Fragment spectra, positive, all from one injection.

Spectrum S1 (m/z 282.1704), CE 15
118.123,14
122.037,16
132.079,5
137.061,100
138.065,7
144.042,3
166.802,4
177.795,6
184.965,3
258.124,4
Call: Ion formula C15H24NO4+; adduct and structure open. It comes off at 2.5 min.
Assigned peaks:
m/z 118.123 C6H16NO+
m/z 137.061 C8H9O2+

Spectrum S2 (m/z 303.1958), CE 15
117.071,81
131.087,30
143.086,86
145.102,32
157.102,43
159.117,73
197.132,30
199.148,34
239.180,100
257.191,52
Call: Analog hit: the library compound | CC1C(=O)CC2C3CCC(C(=O)O)C12CC3(C)CO | [M+H-H2O]+ | delta +54.0470 | +C4H6. That gives C19H27O3+. The scaffold is a hypothesis. It comes off at 5.9 min.
Assigned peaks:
m/z 117.071 C9H9+
m/z 131.087 C10H11+
m/z 143.086 C11H11+
m/z 145.102 C11H13+
m/z 157.102 C12H13+
m/z 159.117 C12H15+
m/z 197.132 C15H17+
m/z 199.148 C15H19+
m/z 239.180 C18H23+ (CH2O2 + H2O lost)
m/z 257.191 C18H25O+ (CH2O2 lost)

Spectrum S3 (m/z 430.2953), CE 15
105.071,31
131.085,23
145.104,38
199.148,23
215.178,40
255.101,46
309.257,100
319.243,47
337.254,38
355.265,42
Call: Ion formula C26H40NO4+; adduct and structure open. Class: Steroids and steroid derivatives. It comes off at 6.7 min.
Assigned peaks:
m/z 105.071 C8H9+
m/z 131.085 C10H11+
m/z 199.148 C15H19+
m/z 215.178 C16H23+
m/z 309.257 C23H33+
m/z 319.243 C24H31+
m/z 337.254 C24H33O+ (C2H7NO3 lost)
m/z 355.265 C24H35O2+ (C2H5NO2 lost)

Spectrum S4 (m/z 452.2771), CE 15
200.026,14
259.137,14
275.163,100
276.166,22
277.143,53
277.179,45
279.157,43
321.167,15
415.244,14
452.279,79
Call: Ion formula C26H39NNaO4+; adduct and structure open. Class: Steroids and steroid derivatives. This ion alone may not settle the call. It comes off at 6.7 min.
Assigned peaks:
m/z 279.157 C14H24NaO4+
m/z 452.279 C26H39NNaO4+ precursor

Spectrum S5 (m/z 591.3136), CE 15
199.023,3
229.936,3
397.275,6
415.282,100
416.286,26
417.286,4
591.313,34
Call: Level 3: C30H48O10 | [M+Na]+ | C1(OC2CCC3(C)C(CCC4C3CC(O)C3(C)C(C(C)CCC(=O)O)CCC43)C2)OC(C(=O)O)C(O)C(O)C1O or isomer. Class: Steroids and steroid derivatives. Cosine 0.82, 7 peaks. It comes off at 6.9 min.
Assigned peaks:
m/z 415.282 C24H40NaO4+
m/z 591.313 C30H48NaO10+ precursor

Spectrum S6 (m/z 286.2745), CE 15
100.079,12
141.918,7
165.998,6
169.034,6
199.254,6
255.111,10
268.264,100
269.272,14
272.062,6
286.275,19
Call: Ion formula C17H36NO2+; adduct and structure open. It comes off at 7.6 min.
Assigned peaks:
m/z 268.264 C17H34NO+ (H2O lost)
m/z 286.275 C17H36NO2+ precursor

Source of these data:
Instrument: Waters SYNAPT G2-S
